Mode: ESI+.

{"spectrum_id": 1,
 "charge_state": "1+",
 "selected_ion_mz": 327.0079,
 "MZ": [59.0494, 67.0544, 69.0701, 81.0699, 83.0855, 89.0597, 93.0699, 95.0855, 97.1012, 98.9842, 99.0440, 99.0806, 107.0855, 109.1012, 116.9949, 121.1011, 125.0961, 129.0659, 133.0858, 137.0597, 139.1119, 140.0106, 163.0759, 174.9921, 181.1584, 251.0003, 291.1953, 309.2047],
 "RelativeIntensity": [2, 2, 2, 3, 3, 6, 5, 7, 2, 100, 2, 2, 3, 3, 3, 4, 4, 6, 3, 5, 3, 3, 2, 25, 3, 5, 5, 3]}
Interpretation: Ion formula C9H19Cl3O4P+; adduct and structure open. Class: Organic phosphoric acids and derivatives. Observed at 329 s.
Peaks:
- 93.0699 C7H9+
- 95.0855 C7H11+
Ranked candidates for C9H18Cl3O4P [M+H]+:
- Tris(1-chloro-2-propyl)phosphate, CC(CCl)OP(=O)(OC(C)CCl)OC(C)CCl: 0.28
- bis(1-chloropropan-2-yl) 2-chloropropyl phosphate, CC(Cl)COP(=O)(OC(C)CCl)OC(C)CCl: 0.05
- Tris(2-chloropropyl) phosphate, CC(Cl)COP(=O)(OCC(C)Cl)OCC(C)Cl: 0.04
- none of these: 0.63

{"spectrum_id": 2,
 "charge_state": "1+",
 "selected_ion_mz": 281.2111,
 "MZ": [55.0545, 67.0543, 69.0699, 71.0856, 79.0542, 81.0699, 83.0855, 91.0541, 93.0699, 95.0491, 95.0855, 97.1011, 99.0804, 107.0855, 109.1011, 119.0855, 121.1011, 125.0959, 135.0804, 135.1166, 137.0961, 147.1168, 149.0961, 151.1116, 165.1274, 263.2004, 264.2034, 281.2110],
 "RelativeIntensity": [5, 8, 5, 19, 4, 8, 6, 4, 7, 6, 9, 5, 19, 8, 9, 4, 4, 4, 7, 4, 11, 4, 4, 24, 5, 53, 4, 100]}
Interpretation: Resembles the [M+H-2H2O]+ spectrum of FA 18:2;O3 (m/z 293.2111); the precursor differs by -C. That gives C17H29O3+. Treat the relationship as a lead only. Observed at 350 s.
Peaks:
- 55.0545 C4H7+
- 67.0543 C5H7+
- 69.0699 C5H9+
- 71.0856 C5H11+
- 79.0542 C6H7+
- 81.0699 C6H9+
- 83.0855 C6H11+ (loss of C11H18O3)
- 91.0541 C7H7+ (loss of C10H22O3)
- 93.0699 C7H9+ (loss of C10H20O3)
- 95.0491 C6H7O+ (loss of C11H22O2)
- 95.0855 C7H11+ (loss of C10H18O3)
- 97.1011 C7H13+ (loss of C10H16O3)
- 107.0855 C8H11+ (loss of C9H18O3)
- 109.1011 C8H13+ (loss of C9H16O3)
- 119.0855 C9H11+ (loss of C8H18O3)
- 121.1011 C9H13+ (loss of C8H16O3)
- 125.0959 C8H13O+ (loss of C9H16O2)
- 135.0804 C9H11O+ (loss of C8H18O2)
- 135.1166 C10H15+ (loss of C7H14O3)
- 137.0961 C9H13O+ (loss of C8H16O2)
- 147.1168 C11H15+ (loss of C6H14O3)
- 149.0961 C10H13O+ (loss of C7H16O2)
- 151.1116 C10H15O+ (loss of C7H14O2)
- 263.2004 C17H27O2+ (loss of H2O)
- 281.2110 precursor

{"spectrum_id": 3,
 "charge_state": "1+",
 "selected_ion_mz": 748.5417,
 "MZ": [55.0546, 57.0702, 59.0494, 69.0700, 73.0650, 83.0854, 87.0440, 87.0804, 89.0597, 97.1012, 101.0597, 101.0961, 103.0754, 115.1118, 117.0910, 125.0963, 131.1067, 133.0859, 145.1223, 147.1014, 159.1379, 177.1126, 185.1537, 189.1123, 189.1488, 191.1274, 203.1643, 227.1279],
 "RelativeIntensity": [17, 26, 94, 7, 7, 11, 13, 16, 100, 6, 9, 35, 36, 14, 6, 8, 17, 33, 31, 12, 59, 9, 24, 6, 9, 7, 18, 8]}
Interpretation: Likely formula C36H74O14 ([M+NH4]+, ion C36H78NO14+). Class: Organooxygen compounds. Observed at 354 s.
Peaks:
- 55.0546 C4H7+
- 57.0702 C4H9+
- 59.0494 C3H7O+
- 69.0700 C5H9+
- 73.0650 C4H9O+
- 83.0854 C6H11+
- 87.0440 C4H7O2+
- 87.0804 C5H11O+
- 89.0597 C4H9O2+
- 97.1012 C7H13+
- 101.0597 C5H9O2+
- 101.0961 C6H13O+
- 103.0754 C5H11O2+
- 115.1118 C7H15O+
- 117.0910 C6H13O2+
- 125.0963 C8H13O+
- 131.1067 C7H15O2+
- 133.0859 C6H13O3+
- 145.1223 C8H17O2+
- 147.1014 C7H15O3+
- 159.1379 C9H19O2+
- 177.1126 C8H17O4+
- 185.1537 C11H21O2+
- 189.1123 C9H17O4+
- 189.1488 C10H21O3+
- 191.1274 C9H19O4+
- 203.1643 C11H23O3+
- 227.1279 C12H19O4+

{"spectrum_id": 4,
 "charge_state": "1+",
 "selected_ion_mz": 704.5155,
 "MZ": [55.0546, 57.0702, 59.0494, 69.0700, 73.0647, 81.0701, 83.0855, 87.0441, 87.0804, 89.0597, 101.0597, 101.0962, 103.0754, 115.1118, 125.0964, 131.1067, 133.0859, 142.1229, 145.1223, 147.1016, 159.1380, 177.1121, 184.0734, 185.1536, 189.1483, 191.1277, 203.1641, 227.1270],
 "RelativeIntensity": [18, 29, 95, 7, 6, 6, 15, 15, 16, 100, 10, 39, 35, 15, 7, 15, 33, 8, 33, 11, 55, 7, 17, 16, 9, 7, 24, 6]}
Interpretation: Likely formula C34H70O13 ([M+NH4]+, ion C34H74NO13+). Class: Organooxygen compounds. Observed at 355 s.
Peaks:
- 55.0546 C4H7+
- 57.0702 C4H9+
- 59.0494 C3H7O+
- 69.0700 C5H9+
- 73.0647 C4H9O+
- 81.0701 C6H9+
- 83.0855 C6H11+
- 87.0441 C4H7O2+
- 87.0804 C5H11O+
- 89.0597 C4H9O2+
- 101.0597 C5H9O2+
- 101.0962 C6H13O+
- 103.0754 C5H11O2+
- 115.1118 C7H15O+
- 125.0964 C8H13O+
- 131.1067 C7H15O2+
- 133.0859 C6H13O3+
- 145.1223 C8H17O2+
- 147.1016 C7H15O3+
- 159.1380 C9H19O2+
- 177.1121 C8H17O4+
- 184.0734 C9H12O4+•
- 185.1536 C11H21O2+
- 189.1483 C10H21O3+
- 191.1277 C9H19O4+
- 203.1641 C11H23O3+
- 227.1270 C12H19O4+

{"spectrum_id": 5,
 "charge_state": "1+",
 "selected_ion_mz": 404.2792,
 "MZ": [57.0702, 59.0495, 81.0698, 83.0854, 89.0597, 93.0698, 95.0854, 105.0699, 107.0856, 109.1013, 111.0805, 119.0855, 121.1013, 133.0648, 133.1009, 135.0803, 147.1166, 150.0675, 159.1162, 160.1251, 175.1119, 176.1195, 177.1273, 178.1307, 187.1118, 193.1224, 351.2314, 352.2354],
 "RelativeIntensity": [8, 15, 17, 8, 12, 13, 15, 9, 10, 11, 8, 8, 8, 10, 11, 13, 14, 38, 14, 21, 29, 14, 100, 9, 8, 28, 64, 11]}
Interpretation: Likely formula C24H34O4 ([M+NH4]+, ion C24H38NO4+). Observed at 378 s.
Peaks:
- 57.0702 C4H9+
- 59.0495 C3H7O+
- 81.0698 C6H9+
- 83.0854 C6H11+
- 93.0698 C7H9+
- 95.0854 C7H11+
- 105.0699 C8H9+
- 107.0856 C8H11+
- 109.1013 C8H13+
- 111.0805 C7H11O+
- 119.0855 C9H11+
- 121.1013 C9H13+
- 133.0648 C9H9O+
- 133.1009 C10H13+
- 135.0803 C9H11O+
- 147.1166 C11H15+
- 150.0675 C9H10O2+•
- 159.1162 C12H15+
- 160.1251 C12H16+•
- 175.1119 C12H15O+
- 176.1195 C12H16O+•
- 177.1273 C12H17O+
- 187.1118 C13H15O+
- 193.1224 C12H17O2+
- 351.2314 C24H31O2+ (loss of 2 H2O + NH3)

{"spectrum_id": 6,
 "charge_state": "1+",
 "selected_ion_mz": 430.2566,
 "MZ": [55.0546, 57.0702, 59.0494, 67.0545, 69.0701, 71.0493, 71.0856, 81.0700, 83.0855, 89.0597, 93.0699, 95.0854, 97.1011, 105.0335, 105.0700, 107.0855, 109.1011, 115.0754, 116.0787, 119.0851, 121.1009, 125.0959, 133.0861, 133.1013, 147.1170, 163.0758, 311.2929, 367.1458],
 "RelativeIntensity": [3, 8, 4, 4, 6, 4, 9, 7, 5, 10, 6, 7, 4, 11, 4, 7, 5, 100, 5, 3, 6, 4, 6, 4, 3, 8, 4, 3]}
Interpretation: Likely formula C18H37O8P ([M+NH4]+, ion C18H41NO8P+). This ion alone may not settle the call. Observed at 385 s.
Peaks:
- 57.0702 C4H9+
- 69.0701 C5H9+
- 71.0493 C4H7O+
- 71.0856 C5H11+
- 81.0700 C6H9+
- 83.0855 C6H11+
- 89.0597 C4H9O2+
- 93.0699 C7H9+
- 95.0854 C7H11+
- 105.0335 C7H5O+
- 107.0855 C8H11+
- 109.1011 C8H13+
- 115.0754 C6H11O2+
- 121.1009 C9H13+
- 133.0861 C6H13O3+
- 133.1013 C10H13+
- 163.0758 C10H11O2+

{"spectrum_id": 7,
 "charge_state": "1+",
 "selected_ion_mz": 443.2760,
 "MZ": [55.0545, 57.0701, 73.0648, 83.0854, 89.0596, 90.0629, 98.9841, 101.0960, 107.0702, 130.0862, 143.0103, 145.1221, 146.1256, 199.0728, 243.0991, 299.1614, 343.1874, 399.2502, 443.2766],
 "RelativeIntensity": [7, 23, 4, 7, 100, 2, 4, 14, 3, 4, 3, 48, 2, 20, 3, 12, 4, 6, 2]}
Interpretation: Likely formula C20H43O8P ([M+H]+, ion C20H44O8P+). Class: Organic phosphoric acids and derivatives. Observed at 404 s.
Peaks:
- 55.0545 C4H7+
- 57.0701 C4H9+
- 73.0648 C4H9O+
- 83.0854 C6H11+
- 89.0596 C4H9O2+
- 101.0960 C6H13O+
- 145.1221 C8H17O2+
- 199.0728 C6H16O5P+
- 299.1614 C12H28O6P+ (loss of C8H16O2)
- 399.2502 C18H40O7P+ (loss of C2H4O)
- 443.2766 precursor
Ranked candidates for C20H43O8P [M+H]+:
- CCCCOCCOCCOP(=O)(OCCOCCCC)OCCOCCCC (in silico): 0.09
- CCCCOCCOCCOP(=O)(OCCCC)OCCOCCOCCCC (in silico): 0.08
- none of these: 0.83

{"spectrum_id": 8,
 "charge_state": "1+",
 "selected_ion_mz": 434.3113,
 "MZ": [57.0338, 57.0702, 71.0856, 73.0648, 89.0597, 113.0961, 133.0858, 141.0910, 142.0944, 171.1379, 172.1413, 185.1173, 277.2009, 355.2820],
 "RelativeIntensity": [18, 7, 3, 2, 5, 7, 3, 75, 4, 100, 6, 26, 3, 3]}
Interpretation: Likely formula C22H40O7 ([M+NH4]+, ion C22H44NO7+). Observed at 421 s.
Peaks:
- 57.0338 C3H5O+
- 57.0702 C4H9+
- 89.0597 C4H9O2+
- 113.0961 C7H13O+
- 141.0910 C8H13O2+
- 171.1379 C10H19O2+
- 185.1173 C10H17O3+

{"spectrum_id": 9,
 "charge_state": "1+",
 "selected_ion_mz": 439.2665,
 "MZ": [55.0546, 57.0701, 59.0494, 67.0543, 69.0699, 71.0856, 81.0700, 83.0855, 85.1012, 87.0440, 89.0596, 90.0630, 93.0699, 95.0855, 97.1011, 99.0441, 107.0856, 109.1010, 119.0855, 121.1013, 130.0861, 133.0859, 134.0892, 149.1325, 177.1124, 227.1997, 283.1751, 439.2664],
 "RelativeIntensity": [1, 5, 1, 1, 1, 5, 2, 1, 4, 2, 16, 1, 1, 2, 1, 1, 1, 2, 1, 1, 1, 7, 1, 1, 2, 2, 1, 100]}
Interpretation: Likely formula C22H40O7 ([M+Na]+, ion C22H40NaO7+). This ion alone may not settle the call. Observed at 422 s.
Peaks:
- 55.0546 C4H7+
- 57.0701 C4H9+
- 59.0494 C3H7O+
- 67.0543 C5H7+
- 69.0699 C5H9+
- 71.0856 C5H11+
- 81.0700 C6H9+
- 83.0855 C6H11+
- 85.1012 C6H13+
- 87.0440 C4H7O2+
- 89.0596 C4H9O2+
- 93.0699 C7H9+
- 95.0855 C7H11+
- 97.1011 C7H13+
- 99.0441 C5H7O2+
- 107.0856 C8H11+
- 109.1010 C8H13+
- 119.0855 C9H11+
- 121.1013 C9H13+
- 133.0859 C6H13O3+
- 149.1325 C11H17+
- 177.1124 C8H17O4+
- 227.1997 C14H27O2+
- 283.1751 C12H27O7+ (loss of C10H13Na)
- 439.2664 precursor

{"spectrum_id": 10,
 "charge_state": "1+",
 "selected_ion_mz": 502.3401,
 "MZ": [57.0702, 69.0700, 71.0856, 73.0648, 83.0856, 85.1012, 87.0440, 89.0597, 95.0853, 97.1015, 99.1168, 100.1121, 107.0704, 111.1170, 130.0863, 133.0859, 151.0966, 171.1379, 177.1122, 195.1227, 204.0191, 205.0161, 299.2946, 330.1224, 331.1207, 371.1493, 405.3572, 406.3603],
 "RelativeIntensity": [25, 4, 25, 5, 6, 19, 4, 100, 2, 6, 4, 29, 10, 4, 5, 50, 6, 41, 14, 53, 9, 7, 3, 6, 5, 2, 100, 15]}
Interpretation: Ion formula C23H52NO8S+; adduct and structure open. Class: Organic sulfuric acids and derivatives. Observed at 494 s.
Peaks:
- 57.0702 C4H9+
- 71.0856 C5H11+
- 73.0648 C4H9O+
- 83.0856 C6H11+
- 85.1012 C6H13+
- 89.0597 C4H9O2+
- 97.1015 C7H13+
- 107.0704 C4H11O3+
- 133.0859 C6H13O3+
- 151.0966 C6H15O4+
- 171.1379 C10H19O2+
- 177.1122 C8H17O4+
- 195.1227 C8H19O5+
- 205.0161 C7H9O5S+
- 405.3572 C23H49O5+ (loss of H3NO3S)

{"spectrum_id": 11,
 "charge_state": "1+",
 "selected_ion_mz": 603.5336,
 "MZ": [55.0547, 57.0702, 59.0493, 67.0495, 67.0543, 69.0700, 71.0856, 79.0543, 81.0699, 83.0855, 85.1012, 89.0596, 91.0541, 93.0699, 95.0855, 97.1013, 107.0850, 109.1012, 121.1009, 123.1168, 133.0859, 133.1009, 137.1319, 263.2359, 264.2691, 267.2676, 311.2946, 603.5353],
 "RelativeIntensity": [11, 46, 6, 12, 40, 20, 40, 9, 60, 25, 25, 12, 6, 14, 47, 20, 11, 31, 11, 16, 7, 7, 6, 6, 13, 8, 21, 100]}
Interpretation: Likely formula C39H72O5 ([M+H-H2O]+, ion C39H71O4+). Class: Glycerolipids. Observed at 523 s.
Peaks:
- 55.0547 C4H7+
- 57.0702 C4H9+
- 59.0493 C3H7O+
- 67.0543 C5H7+
- 69.0700 C5H9+
- 71.0856 C5H11+
- 79.0543 C6H7+
- 81.0699 C6H9+
- 83.0855 C6H11+
- 85.1012 C6H13+
- 91.0541 C7H7+
- 93.0699 C7H9+
- 95.0855 C7H11+
- 97.1013 C7H13+
- 107.0850 C8H11+
- 109.1012 C8H13+
- 121.1009 C9H13+
- 123.1168 C9H15+
- 133.1009 C10H13+
- 137.1319 C10H17+
- 263.2359 C18H31O+
- 267.2676 C18H35O+
- 311.2946 C20H39O2+
- 603.5353 precursor

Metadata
Source given for the study: built environment
Mass spectrometer: Q Exactive
Material: linoleum surface swab
Setting: research building
Surface location: floor_lab
Extract: 50% ethanol
Method: C18 positive ESI Q Exactive Plus
Data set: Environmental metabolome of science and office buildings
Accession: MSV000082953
